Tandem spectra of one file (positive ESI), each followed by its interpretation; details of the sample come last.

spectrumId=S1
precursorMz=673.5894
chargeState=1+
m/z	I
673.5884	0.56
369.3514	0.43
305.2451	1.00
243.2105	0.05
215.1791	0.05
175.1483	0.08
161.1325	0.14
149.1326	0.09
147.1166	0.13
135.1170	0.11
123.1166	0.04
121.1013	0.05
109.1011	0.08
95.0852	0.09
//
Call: Likely formula C45H78O2 ([M+Na]+, ion C45H78NaO2+). Class: Steroids and steroid derivatives. Eluted at 73.3 min.

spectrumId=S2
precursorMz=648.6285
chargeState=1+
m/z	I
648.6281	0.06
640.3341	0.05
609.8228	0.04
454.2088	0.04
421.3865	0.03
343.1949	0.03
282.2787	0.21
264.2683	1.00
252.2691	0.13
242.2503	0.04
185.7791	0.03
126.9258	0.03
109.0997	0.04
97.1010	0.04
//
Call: Assigned ions: 282.2787 C18H36NO+, 264.2683 C18H34N+, 252.2691 C17H34N+. Head-group and chain ions give ceramide: Cer 18:1;O2/24:1, C42H81NO3, [M+H]+. Double-bond positions are not determined. Eluted at 63.5 min.

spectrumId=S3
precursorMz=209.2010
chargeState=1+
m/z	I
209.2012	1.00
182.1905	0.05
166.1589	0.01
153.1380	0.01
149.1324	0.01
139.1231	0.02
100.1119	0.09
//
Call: Likely formula C13H24N2 ([M+H]+, ion C13H25N2+). Eluted at 73.8 min.

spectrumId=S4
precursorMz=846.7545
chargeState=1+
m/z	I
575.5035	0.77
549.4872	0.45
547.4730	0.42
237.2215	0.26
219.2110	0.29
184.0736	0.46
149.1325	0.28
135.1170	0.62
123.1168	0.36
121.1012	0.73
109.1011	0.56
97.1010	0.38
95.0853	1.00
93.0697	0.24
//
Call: [M+NH4]+ of TG 50:3, C53H96O6 (rule-based lipid annotation). Eluted at 69.8 min.

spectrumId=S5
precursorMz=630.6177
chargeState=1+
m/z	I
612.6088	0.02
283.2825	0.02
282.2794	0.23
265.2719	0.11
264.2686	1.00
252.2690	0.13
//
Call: Lipid: Cer 18:1;O2/24:1 (C42H81NO3, [M+H-H2O]+). Eluted at 63.5 min.

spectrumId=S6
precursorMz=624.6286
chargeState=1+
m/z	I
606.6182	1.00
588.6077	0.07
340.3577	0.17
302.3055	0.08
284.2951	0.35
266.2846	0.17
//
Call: Losses: H2O (water) to 606.6182, H4O2 (two waters) to 588.6077. [M+H]+ of Cer 40:0;O2, C40H81NO3; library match, given at the level the spectrum supports. Only the total of carbons and double bonds is known. Eluted at 64.3 min.

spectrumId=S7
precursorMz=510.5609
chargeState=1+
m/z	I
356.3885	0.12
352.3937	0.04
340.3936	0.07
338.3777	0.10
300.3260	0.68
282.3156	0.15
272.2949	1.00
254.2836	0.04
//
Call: Likely formula C34H72NO ([M]+, ion C34H72NO+). Eluted at 71.5 min.
Ranked candidates for C34H72NO [M]+: CCCCCCCCCCCCCCCCC[N+](CCO)(CCCC)CCCCCCCCCCC (in silico): 14% | not listed: 86%

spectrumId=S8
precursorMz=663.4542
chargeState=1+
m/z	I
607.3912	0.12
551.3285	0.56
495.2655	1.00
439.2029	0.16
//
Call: Fragment formulas: 607.3912 C38H56O4P+, 551.3285 C34H48O4P+, 495.2655 C30H40O4P+, 439.2029 C26H32O4P+. Putatively Tris(2,4-di-tert-butylphenyl)phosphate (C42H63O4P, [M+H]+): c1cc(OP(=O)(Oc2ccc(C(C)(C)C)cc2C(C)(C)C)Oc2ccc(C(C)(C)C)cc2C(C)(C)C)c(C(C)(C)C)cc1C(C)(C)C. Compound class: Organic acids and derivatives > Organic phosphoric acids and derivatives. Eluted at 73.5 min.

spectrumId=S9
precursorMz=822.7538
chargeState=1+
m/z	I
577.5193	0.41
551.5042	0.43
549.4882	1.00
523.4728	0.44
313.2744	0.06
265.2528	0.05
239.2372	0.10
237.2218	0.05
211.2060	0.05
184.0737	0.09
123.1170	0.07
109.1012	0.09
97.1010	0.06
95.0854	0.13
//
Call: triacylglycerol; TG 48:1; C51H96O6; [M+NH4]+. Only the total of carbons and double bonds is known. Eluted at 70.4 min.

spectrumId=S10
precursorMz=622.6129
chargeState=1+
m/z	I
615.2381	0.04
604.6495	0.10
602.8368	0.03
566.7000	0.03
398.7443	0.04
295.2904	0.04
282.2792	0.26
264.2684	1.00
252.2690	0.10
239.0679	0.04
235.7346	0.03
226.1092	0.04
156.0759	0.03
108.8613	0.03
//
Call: Head-group and chain ions give ceramide: Cer 18:1;O2/22:0, C40H79NO3, [M+H]+. Eluted at 63.5 min.

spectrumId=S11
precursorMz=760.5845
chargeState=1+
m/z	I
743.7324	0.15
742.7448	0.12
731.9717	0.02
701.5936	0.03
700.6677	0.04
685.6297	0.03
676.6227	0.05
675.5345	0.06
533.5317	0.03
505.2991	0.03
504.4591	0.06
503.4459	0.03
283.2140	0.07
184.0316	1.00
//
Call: Composition C42H83NO8P+; not identified further. Class: Glycerophospholipids. Eluted at 87.2 min.

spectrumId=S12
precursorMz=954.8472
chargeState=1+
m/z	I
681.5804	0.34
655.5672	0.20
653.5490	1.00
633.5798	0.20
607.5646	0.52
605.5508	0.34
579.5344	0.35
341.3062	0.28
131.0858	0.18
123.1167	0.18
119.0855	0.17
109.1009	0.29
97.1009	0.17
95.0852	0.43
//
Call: Level 3: TG 58:5 | C61H108O6 | [M+NH4]+. Eluted at 71.8 min.

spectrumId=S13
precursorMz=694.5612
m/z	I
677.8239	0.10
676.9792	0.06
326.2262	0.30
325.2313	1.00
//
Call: Unassigned. Eluted at 71.5 min.

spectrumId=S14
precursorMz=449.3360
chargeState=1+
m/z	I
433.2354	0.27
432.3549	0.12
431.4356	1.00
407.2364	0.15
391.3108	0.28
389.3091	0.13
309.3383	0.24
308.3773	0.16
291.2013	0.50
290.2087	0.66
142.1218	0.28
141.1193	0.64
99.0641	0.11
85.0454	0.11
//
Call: Unassigned. Eluted at 81.6 min.

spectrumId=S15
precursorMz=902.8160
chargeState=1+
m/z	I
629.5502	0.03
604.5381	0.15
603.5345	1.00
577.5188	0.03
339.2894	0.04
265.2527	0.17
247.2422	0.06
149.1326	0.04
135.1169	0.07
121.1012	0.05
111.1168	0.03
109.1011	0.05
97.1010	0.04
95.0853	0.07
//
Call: Main product ions: 603.5345 C39H71O4+, 265.2527 C18H33O+, 247.2422 C18H31+, 135.1169 C10H15+, 121.1012 C9H13+, 95.0853 C7H11+. [M+NH4]+ of TG 54:3, C57H104O6 (rule-based lipid annotation). Eluted at 71.2 min.

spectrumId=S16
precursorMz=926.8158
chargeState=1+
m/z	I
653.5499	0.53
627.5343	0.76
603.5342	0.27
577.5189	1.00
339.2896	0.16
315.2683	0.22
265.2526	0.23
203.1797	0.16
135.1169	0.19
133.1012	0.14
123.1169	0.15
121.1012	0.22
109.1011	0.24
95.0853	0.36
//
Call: Assigned ions: 653.5499 C43H73O4+, 627.5343 C41H71O4+, 577.5189 C37H69O4+. triacylglycerol; TG 56:5; C59H104O6; [M+NH4]+. Eluted at 71.0 min.

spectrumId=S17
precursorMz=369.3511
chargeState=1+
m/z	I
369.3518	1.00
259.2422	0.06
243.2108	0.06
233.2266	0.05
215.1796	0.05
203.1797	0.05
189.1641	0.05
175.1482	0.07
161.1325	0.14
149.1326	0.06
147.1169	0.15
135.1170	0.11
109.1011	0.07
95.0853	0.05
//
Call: Fragments: 243.2108 C18H27+, 175.1482 C13H19+, 161.1325 C12H17+, 147.1169 C11H15+, 135.1170 C10H15+, 109.1011 C8H13+. Composition C27H45+; not identified further. Class: Steroids and steroid derivatives. Eluted at 73.3 min.

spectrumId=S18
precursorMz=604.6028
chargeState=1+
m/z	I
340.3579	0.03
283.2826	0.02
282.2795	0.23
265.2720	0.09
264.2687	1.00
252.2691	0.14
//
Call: Main product ions: 282.2795 C18H36NO+, 264.2687 C18H34N+, 252.2691 C17H34N+. ceramide; Cer 18:1;O2/22:0; C40H79NO3; [M+H-H2O]+. Double-bond positions are not determined. Eluted at 63.5 min.

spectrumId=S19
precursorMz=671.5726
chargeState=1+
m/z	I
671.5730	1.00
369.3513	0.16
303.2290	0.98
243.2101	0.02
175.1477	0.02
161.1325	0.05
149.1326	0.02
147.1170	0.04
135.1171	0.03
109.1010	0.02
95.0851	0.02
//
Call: Fragment formulas: 369.3513 C27H45+, 303.2290 C18H32NaO2+, 161.1325 C12H17+. Tentative: CE 18:2 (C45H76O2, [M+Na]+). The chain is known only by its carbons and double bonds. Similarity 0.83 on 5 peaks. Eluted at 72.6 min.

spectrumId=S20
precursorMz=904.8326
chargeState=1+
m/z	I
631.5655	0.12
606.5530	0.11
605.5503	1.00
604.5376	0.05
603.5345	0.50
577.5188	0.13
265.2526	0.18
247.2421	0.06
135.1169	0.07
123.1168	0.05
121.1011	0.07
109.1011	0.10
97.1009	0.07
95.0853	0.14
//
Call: Level 3: TG 54:2 | C57H106O6 | [M+NH4]+. Only the total of carbons and double bonds is known. Eluted at 71.9 min.

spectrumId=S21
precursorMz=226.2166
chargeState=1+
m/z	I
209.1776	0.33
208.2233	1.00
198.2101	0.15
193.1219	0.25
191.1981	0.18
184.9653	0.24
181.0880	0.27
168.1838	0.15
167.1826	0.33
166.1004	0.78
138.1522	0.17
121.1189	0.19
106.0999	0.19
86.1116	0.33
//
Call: Not annotated. Eluted at 84.3 min.

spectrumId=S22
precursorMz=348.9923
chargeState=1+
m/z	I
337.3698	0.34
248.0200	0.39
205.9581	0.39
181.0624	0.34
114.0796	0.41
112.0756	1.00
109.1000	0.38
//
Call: No confident match or formula. Eluted at 81.3 min.

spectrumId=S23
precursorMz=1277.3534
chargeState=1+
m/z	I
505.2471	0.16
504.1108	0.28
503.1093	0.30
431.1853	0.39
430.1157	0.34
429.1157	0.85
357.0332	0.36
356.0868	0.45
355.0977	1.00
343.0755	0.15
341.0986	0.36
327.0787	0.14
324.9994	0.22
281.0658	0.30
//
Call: No annotation. Eluted at 70.0 min.

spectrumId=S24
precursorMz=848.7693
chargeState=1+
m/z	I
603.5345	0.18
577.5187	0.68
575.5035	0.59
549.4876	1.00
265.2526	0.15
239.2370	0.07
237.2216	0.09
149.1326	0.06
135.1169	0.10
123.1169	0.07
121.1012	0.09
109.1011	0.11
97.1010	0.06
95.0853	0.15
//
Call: triacylglycerol; TG 50:2; C53H98O6; [M+NH4]+. Only the total of carbons and double bonds is known. Eluted at 70.5 min.

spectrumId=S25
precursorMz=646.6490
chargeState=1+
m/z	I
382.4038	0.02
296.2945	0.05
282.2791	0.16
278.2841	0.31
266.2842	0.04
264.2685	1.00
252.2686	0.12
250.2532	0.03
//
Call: Fragments are those of a ceramide. Mass fits Cer 43:1;O2, C43H85NO3, as [M+H-H2O]+. Eluted at 66.2 min.

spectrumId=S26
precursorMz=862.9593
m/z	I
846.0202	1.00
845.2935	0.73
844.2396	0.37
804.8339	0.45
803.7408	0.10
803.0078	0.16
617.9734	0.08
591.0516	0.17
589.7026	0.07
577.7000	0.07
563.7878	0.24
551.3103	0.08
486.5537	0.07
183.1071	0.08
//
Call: No annotation. Eluted at 74.3 min.

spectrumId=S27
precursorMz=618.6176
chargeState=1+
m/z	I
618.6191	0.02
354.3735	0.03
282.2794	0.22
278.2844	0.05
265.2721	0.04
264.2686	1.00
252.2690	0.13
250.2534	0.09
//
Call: Assigned ions: 282.2794 C18H36NO+, 278.2844 C19H36N+, 264.2686 C18H34N+, 252.2690 C17H34N+, 250.2534 C17H32N+. ceramide; Cer 18:1;O2/23:0; C41H81NO3; [M+H-H2O]+. Eluted at 64.5 min.

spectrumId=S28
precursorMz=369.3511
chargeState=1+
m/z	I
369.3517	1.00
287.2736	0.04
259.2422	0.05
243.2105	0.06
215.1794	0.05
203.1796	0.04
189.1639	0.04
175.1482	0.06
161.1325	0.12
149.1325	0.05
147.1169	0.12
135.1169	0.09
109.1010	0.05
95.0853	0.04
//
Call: Fragment formulas: 259.2422 C19H31+, 243.2105 C18H27+, 175.1482 C13H19+, 161.1325 C12H17+, 147.1169 C11H15+, 135.1169 C10H15+. Composition C27H45+; not identified further. Class: Steroids and steroid derivatives. Eluted at 75.6 min.

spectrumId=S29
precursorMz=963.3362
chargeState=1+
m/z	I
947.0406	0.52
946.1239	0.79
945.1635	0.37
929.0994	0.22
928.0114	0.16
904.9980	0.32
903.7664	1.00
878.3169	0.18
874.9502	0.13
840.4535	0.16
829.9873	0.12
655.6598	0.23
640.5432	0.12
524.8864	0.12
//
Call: Unassigned. Eluted at 67.3 min.

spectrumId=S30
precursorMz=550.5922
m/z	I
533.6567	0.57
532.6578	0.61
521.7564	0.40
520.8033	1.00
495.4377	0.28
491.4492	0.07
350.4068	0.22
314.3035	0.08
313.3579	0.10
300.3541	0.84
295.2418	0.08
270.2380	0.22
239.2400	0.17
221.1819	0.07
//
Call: Not annotated. Eluted at 70.7 min.

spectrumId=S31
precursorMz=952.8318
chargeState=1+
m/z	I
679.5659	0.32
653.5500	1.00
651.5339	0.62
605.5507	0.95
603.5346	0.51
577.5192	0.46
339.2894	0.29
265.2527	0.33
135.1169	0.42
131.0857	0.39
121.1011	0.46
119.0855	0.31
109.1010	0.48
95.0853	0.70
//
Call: Peaks explained: 653.5500 C43H73O4+, 605.5507 C39H73O4+. triacylglycerol; TG 58:6; C61H106O6; [M+NH4]+. Sum composition; the individual chains are not resolved. Eluted at 71.1 min.

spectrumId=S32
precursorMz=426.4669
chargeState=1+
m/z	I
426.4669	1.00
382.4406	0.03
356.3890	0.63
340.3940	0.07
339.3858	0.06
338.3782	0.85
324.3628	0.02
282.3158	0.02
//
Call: Composition C28H60NO+; not identified further. Eluted at 68.1 min.

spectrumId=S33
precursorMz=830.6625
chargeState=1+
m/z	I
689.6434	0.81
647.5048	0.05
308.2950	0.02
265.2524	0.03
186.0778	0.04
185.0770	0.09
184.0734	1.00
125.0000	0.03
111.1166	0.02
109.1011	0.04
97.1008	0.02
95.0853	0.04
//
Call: Fragments: 689.6434 C45H85O4+, 184.0734 C5H15NO4P+, 109.1011 C8H13+, 95.0853 C7H11+. Composition C47H93NO8P+; not identified further. Class: Glycerophospholipids. Eluted at 67.5 min.

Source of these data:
Organism or sample type: Homo sapiens
Acquired on: LTQ Orbitrap Velos
Run details: material: primary lung fibroblasts; time: 12 h; method: lipidomics LC-MS/MS, positive mode, HSS T3, LTQ Orbitrap Velos; treatment: icMERS-CoV infection
Data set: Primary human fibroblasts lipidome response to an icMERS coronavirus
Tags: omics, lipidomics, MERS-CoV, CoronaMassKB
